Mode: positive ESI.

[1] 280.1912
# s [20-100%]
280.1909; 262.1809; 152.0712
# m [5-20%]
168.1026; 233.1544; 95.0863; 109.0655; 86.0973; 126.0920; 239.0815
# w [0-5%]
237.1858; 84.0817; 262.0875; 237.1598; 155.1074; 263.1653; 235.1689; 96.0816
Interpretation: Likely formula C16H25NO3 ([M+H]+, ion C16H26NO3+). Confidence 0.93. tR 289 s.
Annotated peaks: 84.0817: C5H10N+ | 86.0973: C5H12N+ | 95.0863: C7H11+ | 96.0816: C6H10N+ | 109.0655: C7H9O+ | 126.0920: C7H12NO+ | 152.0712: C8H10NO2+ | 155.1074: C9H15O2+ | 168.1026: C9H14NO2+ | 233.1544: C15H21O2+ (CH5NO lost) | 237.1858: C15H25O2+ (HNCO lost) | 262.1809: C16H24NO2+ (H2O lost) | 263.1653: C16H23O3+ (NH3 lost) | 280.1909: C16H26NO3+ (precursor)

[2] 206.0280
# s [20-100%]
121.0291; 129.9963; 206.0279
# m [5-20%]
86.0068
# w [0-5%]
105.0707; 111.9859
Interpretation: Likely formula C10H7NO2S ([M+H]+, ion C10H8NO2S+). Class: Organooxygen compounds. Confidence 0.98. tR 289 s.
Ranked candidates for C10H7NO2S [M+H]+: (4-hydroxyphenyl)-(1,3-thiazol-2-yl)methanone, O=C(c1ccc(O)cc1)c1nccs1, p=44% | (2-hydroxyphenyl)-(1,3-thiazol-2-yl)methanone, O=C(c1nccs1)c1ccccc1O, p=32% | other, p=24%
Annotated peaks: 86.0068: C3H4NS+ | 121.0291: C7H5O2+ (C3H3NS lost) | 129.9963: C4H4NO2S+ (C6H4 lost) | 206.0279: C10H8NO2S+ (precursor)

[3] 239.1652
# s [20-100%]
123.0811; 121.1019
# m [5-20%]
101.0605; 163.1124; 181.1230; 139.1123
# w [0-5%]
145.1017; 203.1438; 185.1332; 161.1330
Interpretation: Ion formula C14H23O3+; adduct and structure open. Confidence 0.97. tR 290 s.
Annotated peaks: 101.0605: C5H9O2+ | 121.1019: C9H13+ | 123.0811: C8H11O+ | 139.1123: C9H15O+ | 163.1124: C11H15O+ (C3H8O2 lost) | 181.1230: C11H17O2+ (C3H6O lost)

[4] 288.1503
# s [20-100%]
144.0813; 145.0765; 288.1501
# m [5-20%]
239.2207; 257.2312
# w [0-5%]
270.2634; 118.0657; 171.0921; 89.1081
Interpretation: Likely formula C19H17N3 ([M+H]+, ion C19H18N3+). Class: Indoles and derivatives. Confidence 0.96. tR 291 s.
Annotated peaks: 144.0813: C10H10N+ | 145.0765: C9H9N2+ | 288.1501: C19H18N3+ (precursor)

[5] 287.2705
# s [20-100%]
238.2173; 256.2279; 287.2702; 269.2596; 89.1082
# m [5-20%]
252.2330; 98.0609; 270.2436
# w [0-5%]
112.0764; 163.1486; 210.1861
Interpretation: Likely formula C16H34N2O2 ([M+H]+, ion C16H35N2O2+). Confidence 0.94. tR 292 s.
Annotated peaks: 89.1082: C4H13N2+ | 98.0609: C5H8NO+ | 112.0764: C6H10NO+ | 238.2173: C15H28NO+ (CH7NO lost) | 252.2330: C16H30NO+ (H2O + NH3 lost) | 256.2279: C15H30NO2+ (CH5N lost) | 269.2596: C16H33N2O+ (H2O lost) | 270.2436: C16H32NO2+ (NH3 lost) | 287.2702: C16H35N2O2+ (precursor)

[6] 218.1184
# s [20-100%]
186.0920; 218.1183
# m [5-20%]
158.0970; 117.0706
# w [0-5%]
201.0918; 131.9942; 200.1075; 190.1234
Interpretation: Likely formula C13H15NO2 ([M+H]+, ion C13H16NO2+). Confidence 0.82. tR 293 s.
Annotated peaks: 117.0706: C9H9+ | 158.0970: C11H12N+ (C2H4O2 lost) | 186.0920: C12H12NO+ (CH4O lost) | 218.1183: C13H16NO2+ (precursor)

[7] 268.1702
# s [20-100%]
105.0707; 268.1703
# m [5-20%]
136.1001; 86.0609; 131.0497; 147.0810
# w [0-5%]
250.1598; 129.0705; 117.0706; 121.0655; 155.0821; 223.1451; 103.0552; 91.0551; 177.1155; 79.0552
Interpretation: Ion formula C18H22NO+; adduct and structure open. Confidence 0.99. tR 294 s.
Annotated peaks: 86.0609: C4H8NO+ | 105.0707: C8H9+ | 131.0497: C9H7O+ | 147.0810: C10H11O+ | 250.1598: C18H20N+ (H2O lost) | 268.1703: C18H22NO+ (precursor)

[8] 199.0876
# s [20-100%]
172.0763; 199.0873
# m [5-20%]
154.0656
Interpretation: Likely formula C12H10N2O ([M+H]+, ion C12H11N2O+). Confidence 0.99. tR 294 s.
Ranked candidates for C12H10N2O [M+H]+: 4-phenylpyridine-2-carboxamide, NC(=O)c1cc(-c2ccccc2)ccn1, p=15% | 6-phenylpyridine-2-carboxamide, NC(=O)c1cccc(-c2ccccc2)n1, p=10% | 5-phenylpyridine-2-carboxamide, NC(=O)c1ccc(-c2ccccc2)cn1, p=9% | other, p=66%
Annotated peaks: 154.0656: C11H8N+ (CH3NO lost) | 172.0763: C11H10NO+ (HCN lost) | 199.0873: C12H11N2O+ (precursor)

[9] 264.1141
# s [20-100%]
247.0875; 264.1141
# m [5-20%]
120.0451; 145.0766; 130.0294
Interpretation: Likely formula C16H13N3O ([M+H]+, ion C16H14N3O+). Class: Diazanaphthalenes. Confidence 0.85. tR 295 s.
Ranked candidates for C16H13N3O [M+H]+: 2-(1H-indol-3-yl)-2,3-dihydro-1H-quinazolin-4-one, O=C1NC(c2c[nH]c3ccccc23)Nc2ccccc21, p=27% | 2-(1H-indol-6-yl)-2,3-dihydro-1H-quinazolin-4-one, O=C1NC(c2ccc3cc[nH]c3c2)Nc2ccccc21, p=8% | 2-(1H-indol-5-yl)-2,3-dihydro-1H-quinazolin-4-one, O=C1NC(c2ccc3[nH]ccc3c2)Nc2ccccc21, p=3% | other, p=62%
Annotated peaks: 120.0451: C7H6NO+ | 145.0766: C9H9N2+ | 247.0875: C16H11N2O+ (NH3 lost) | 264.1141: C16H14N3O+ (precursor)

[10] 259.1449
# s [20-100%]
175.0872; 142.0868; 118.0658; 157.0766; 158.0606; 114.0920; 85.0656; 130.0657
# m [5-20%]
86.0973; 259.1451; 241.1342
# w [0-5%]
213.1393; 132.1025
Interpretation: Likely formula C15H18N2O2 ([M+H]+, ion C15H19N2O2+). Class: Indoles and derivatives. Confidence 0.99. tR 297 s.
Annotated peaks: 85.0656: C5H9O+ | 86.0973: C5H12N+ | 114.0920: C6H12NO+ | 118.0658: C8H8N+ | 130.0657: C9H8N+ | 142.0868: C7H12NO2+ | 157.0766: C10H9N2+ | 158.0606: C10H8NO+ | 175.0872: C10H11N2O+ (C5H8O lost) | 241.1342: C15H17N2O+ (H2O lost) | 259.1451: C15H19N2O2+ (precursor)

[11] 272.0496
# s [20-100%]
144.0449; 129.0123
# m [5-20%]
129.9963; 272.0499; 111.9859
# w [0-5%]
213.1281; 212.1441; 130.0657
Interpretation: Likely formula C13H9N3O2S ([M+H]+, ion C13H10N3O2S+). Confidence 0.87. tR 298 s.
Annotated peaks: 111.9859: C4H2NOS+ | 129.0123: C4H5N2OS+ | 129.9963: C4H4NO2S+ | 144.0449: C9H6NO+ | 272.0499: C13H10N3O2S+ (precursor)

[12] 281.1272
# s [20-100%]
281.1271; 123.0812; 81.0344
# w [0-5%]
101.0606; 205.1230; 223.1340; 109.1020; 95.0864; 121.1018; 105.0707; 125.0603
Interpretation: Likely formula C15H18N2O2 ([M+Na]+, ion C15H18N2NaO2+). Class: Indoles and derivatives. Another ion of the same compound would help confirm this. Confidence 0.92. tR 298 s.
Annotated peaks: 81.0344: C5H5O+ | 101.0606: C5H9O2+ | 123.0812: C8H11O+ | 205.1230: C13H17O2+ (C2HN2Na lost) | 281.1271: C15H18N2NaO2+ (precursor)

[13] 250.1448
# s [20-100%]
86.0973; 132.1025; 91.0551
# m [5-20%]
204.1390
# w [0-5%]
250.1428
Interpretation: Ion formula C14H20NO3+; adduct and structure open. Class: Carboxylic acids and derivatives. Confidence 1.00. tR 302 s.
Annotated peaks: 86.0973: C5H12N+ | 91.0551: C7H7+ | 132.1025: C6H14NO2+ | 204.1390: C13H18NO+ (CH2O2 lost) | 250.1428: C14H20NO3+ (precursor)

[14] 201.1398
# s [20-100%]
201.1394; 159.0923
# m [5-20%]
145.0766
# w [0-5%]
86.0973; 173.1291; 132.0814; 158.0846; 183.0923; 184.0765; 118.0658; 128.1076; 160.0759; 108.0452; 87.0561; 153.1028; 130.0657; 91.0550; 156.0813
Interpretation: Ion formula C13H17N2+; adduct and structure open. Confidence 0.93. tR 302 s.
Annotated peaks: 86.0973: C5H12N+ | 118.0658: C8H8N+ (C5H9N lost) | 132.0814: C9H10N+ (C4H7N lost) | 145.0766: C9H9N2+ (C4H8 lost) | 158.0846: C10H10N2+• | 159.0923: C10H11N2+ (C3H6 lost) | 201.1394: C13H17N2+ (precursor)

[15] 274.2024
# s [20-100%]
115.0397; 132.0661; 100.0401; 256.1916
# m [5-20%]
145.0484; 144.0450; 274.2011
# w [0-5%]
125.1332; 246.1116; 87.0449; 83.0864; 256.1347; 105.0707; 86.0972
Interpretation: Ion formula C14H28NO4+; adduct and structure open. Confidence 0.99. tR 303 s.
Annotated peaks: 100.0401: C4H6NO2+ | 115.0397: C5H7O3+ | 132.0661: C5H10NO3+ | 256.1916: C14H26NO3+ (H2O lost) | 274.2011: C14H28NO4+ (precursor)

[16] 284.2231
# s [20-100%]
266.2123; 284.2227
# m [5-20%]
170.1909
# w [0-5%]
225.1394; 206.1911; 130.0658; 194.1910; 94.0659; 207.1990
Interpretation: Ion formula C16H30NO3+; adduct and structure open. Confidence 0.98. tR 304 s.
Annotated peaks: 170.1909: C11H24N+ | 206.1911: C14H24N+ (C2H6O3 lost) | 266.2123: C16H28NO2+ (H2O lost) | 284.2227: C16H30NO3+ (precursor)

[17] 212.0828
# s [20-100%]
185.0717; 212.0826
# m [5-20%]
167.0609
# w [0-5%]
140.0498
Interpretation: Likely formula C12H9N3O ([M+H]+, ion C12H10N3O+). Confidence 1.00. tR 305 s.
Ranked candidates for C12H9N3O [M+H]+: 9H-pyrido[3,4-b]indole-3-carboxamide, NC(=O)c1cc2c(cn1)[nH]c1ccccc12, p=18% | 9H-Pyrido[3,4-b]indole-1-carboxamide, NC(=O)c1nccc2c1[nH]c1ccccc12, p=17% | other, p=65%
Annotated peaks: 167.0609: C11H7N2+ (CH3NO lost) | 185.0717: C11H9N2O+ (HCN lost) | 212.0826: C12H10N3O+ (precursor)

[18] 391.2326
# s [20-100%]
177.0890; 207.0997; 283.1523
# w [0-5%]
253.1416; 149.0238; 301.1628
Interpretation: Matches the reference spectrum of Hexa(methoxymethyl)melamine. Formula C15H30N6O6, ion [M+H]+, structure COCN(COC)c1nc(N(COC)COC)nc(N(COC)COC)n1. Class: Organonitrogen compounds. tR 305 s.
Annotated peaks: 177.0890: C7H9N6+ | 253.1416: C9H21N2O6+ | 301.1628: C11H21N6O4+ (C4H10O2 lost)

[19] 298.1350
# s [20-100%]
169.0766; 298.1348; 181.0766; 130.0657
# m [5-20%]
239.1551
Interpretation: Likely formula C20H15N3 ([M+H]+, ion C20H16N3+). Confidence 0.95. tR 305 s.
Ranked candidates for C20H15N3 [M+H]+: 1-(1H-indol-3-ylmethyl)-9H-pyrido[3,4-b]indole, c1ccc2c(Cc3nccc4c3[nH]c3ccccc34)c[nH]c2c1, p=40% | 3-[5-(1H-indol-3-yl)-1H-pyrrol-2-yl]-1H-indole, c1ccc2c(-c3ccc(-c4c[nH]c5ccccc45)[nH]3)c[nH]c2c1, p=5% | 4-(indol-1-ylmethyl)-3H-pyrrolo[2,3-c]quinoline, c1ccc2c(c1)ccn2Cc1nc2ccccc2c2cc[nH]c12, p=4% | 2-[4-(1H-indol-2-yl)-1H-pyrrol-3-yl]-1H-indole, c1ccc2[nH]c(-c3c[nH]cc3-c3cc4ccccc4[nH]3)cc2c1, p=4% | other, p=47%
Annotated peaks: 130.0657: C9H8N+ | 169.0766: C11H9N2+ | 181.0766: C12H9N2+ | 298.1348: C20H16N3+ (precursor)

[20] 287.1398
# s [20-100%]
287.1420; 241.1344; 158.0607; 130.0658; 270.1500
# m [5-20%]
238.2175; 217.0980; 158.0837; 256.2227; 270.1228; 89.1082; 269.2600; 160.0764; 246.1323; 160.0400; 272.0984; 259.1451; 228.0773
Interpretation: Likely formula C16H18N2O3 ([M+H]+, ion C16H19N2O3+). Class: Carboxylic acids and derivatives. Confidence 0.84. tR 306 s.
Annotated peaks: 89.1082: C4H13N2+ | 130.0658: C9H8N+ | 158.0607: C10H8NO+ | 160.0400: C9H6NO2+ | 160.0764: C10H10NO+ | 217.0980: C12H13N2O2+ (C4H6O lost) | 241.1344: C15H17N2O+ (CH2O2 lost) | 259.1451: C15H19N2O2+ (CO lost) | 287.1420: C16H19N2O3+ (precursor)

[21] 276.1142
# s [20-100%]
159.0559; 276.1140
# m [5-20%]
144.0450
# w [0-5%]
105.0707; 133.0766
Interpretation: Likely formula C17H13N3O ([M+H]+, ion C17H14N3O+). Confidence 0.92. tR 307 s.
Annotated peaks: 144.0450: C9H6NO+ | 159.0559: C9H7N2O+ | 276.1140: C17H14N3O+ (precursor)

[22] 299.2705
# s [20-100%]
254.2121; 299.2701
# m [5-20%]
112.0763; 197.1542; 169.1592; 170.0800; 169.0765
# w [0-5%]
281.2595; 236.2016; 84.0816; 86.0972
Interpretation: Ion formula C17H35N2O2+; adduct and structure open. Confidence 0.98. tR 307 s.
Annotated peaks: 112.0763: C6H10NO+ | 169.1592: C11H21O+ | 197.1542: C12H21O2+ | 254.2121: C15H28NO2+ (C2H7N lost) | 281.2595: C17H33N2O+ (H2O lost) | 299.2701: C17H35N2O2+ (precursor)

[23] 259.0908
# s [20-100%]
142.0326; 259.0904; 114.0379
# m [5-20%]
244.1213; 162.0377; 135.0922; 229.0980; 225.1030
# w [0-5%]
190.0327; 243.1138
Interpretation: Ion formula C14H15N2OS+; adduct and structure open. Confidence 0.97. tR 308 s.
Ranked candidates for C14H16N2O2S [M+H-H2O]+: CC1(C)SC(c2c[nH]c3ccccc23)NC1C(=O)O, p=12% | other, p=88%
Annotated peaks: 114.0379: C5H8NS+ | 135.0922: C8H11N2+ | 142.0326: C6H8NOS+ | 162.0377: C9H8NS+ (C5H7NO lost) | 190.0327: C10H8NOS+ (C4H7N lost) | 225.1030: C14H13N2O+ (H2S lost) | 259.0904: C14H15N2OS+ (precursor)

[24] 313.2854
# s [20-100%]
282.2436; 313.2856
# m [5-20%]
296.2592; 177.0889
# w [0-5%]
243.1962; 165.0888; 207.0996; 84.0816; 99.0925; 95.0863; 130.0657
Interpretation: Likely formula C18H36N2O2 ([M+H]+, ion C18H37N2O2+). Confidence 0.94. tR 310 s.
Annotated peaks: 282.2436: C17H32NO2+ (CH5N lost) | 296.2592: C18H34NO2+ (NH3 lost) | 313.2856: C18H37N2O2+ (precursor)

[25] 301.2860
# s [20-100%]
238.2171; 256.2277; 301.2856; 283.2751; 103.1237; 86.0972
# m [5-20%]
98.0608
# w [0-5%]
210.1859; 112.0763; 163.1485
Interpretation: Level 3: related to the [M+H]+ ion of 3-hydroxydecanoyl cadaverine, CCCCCCCC(O)CC(=O)NCCCCCN, with +C2H4 (+28.0313 Da). Likely C17H36N2O2, observed as [M+H]+. Treat the relationship as a lead only. tR 311 s.
Annotated peaks: 86.0972: C5H12N+ | 103.1237: C5H15N2+ | 112.0763: C6H10NO+ | 163.1485: C12H19+ | 238.2171: C15H28NO+ (C2H9NO lost) | 256.2277: C15H30NO2+ (C2H7N lost) | 283.2751: C17H35N2O+ (H2O lost) | 301.2856: C17H37N2O2+ (precursor)

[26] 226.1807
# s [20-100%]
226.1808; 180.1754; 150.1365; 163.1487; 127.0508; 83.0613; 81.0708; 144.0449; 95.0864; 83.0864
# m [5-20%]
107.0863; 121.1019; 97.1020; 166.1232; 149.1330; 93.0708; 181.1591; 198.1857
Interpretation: Ion formula C13H24NO2+; adduct and structure open. Confidence 0.99. tR 312 s.
Annotated peaks: 81.0708: C6H9+ | 83.0864: C6H11+ | 93.0708: C7H9+ | 95.0864: C7H11+ | 97.1020: C7H13+ | 107.0863: C8H11+ | 121.1019: C9H13+ | 149.1330: C11H17+ (C2H7NO2 lost) | 163.1487: C12H19+ (CH5NO2 lost) | 166.1232: C10H16NO+ (C3H8O lost) | 180.1754: C12H22N+ (CH2O2 lost) | 181.1591: C12H21O+ (CH3NO lost) | 198.1857: C12H24NO+ (CO lost) | 226.1808: C13H24NO2+ (precursor)

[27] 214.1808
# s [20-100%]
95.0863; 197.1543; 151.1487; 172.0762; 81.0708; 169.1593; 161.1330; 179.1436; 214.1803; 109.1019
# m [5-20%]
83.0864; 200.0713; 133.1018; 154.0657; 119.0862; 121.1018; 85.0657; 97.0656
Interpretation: Ion formula C12H24NO2+; adduct and structure open. Confidence 0.99. tR 312 s.
Annotated peaks: 81.0708: C6H9+ | 83.0864: C6H11+ | 85.0657: C5H9O+ | 95.0863: C7H11+ | 97.0656: C6H9O+ | 109.1019: C8H13+ | 119.0862: C9H11+ (C3H13NO2 lost) | 121.1018: C9H13+ (C3H11NO2 lost) | 133.1018: C10H13+ (C2H11NO2 lost) | 151.1487: C11H19+ (CH5NO2 lost) | 161.1330: C12H17+ (2 H2O + NH3 lost) | 169.1593: C11H21O+ (CH3NO lost) | 179.1436: C12H19O+ (H2O + NH3 lost) | 197.1543: C12H21O2+ (NH3 lost) | 214.1803: C12H24NO2+ (precursor)

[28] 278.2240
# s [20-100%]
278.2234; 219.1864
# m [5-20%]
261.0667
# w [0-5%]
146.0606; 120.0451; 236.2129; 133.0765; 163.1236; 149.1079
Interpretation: Tentative composition C16H28N3O+. Confidence 0.80. tR 313 s.
Annotated peaks: 146.0606: C9H8NO+ | 219.1864: C14H23N2+ (C2H5NO lost) | 278.2234: C16H28N3O+ (precursor)

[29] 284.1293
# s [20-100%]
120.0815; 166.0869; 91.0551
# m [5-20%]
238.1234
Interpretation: C17H17NO3, [M+H]+, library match (level 2). SMILES O=C(Cc1ccccc1)NC(Cc1ccccc1)C(=O)O. Class: Organic acids and derivatives / Carboxylic acids and derivatives. tR 316 s.
Annotated peaks: 91.0551: C7H7+ benzyl/tropylium | 120.0815: C8H10N+ phenylalanine immonium | 166.0869: C9H12NO2+ (*NC(Cc1ccccc1)C(=O)O) | 238.1234: C16H16NO+ (CH2O2 lost)

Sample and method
The study covers: Epicoccum, Bacillus
Instrument: Q Exactive
Preparation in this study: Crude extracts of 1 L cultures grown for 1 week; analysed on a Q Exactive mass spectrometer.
Time: 1 week
Material: crude extract of culture
Dataset: Florida Citrus Strains crude extracts - 02212020
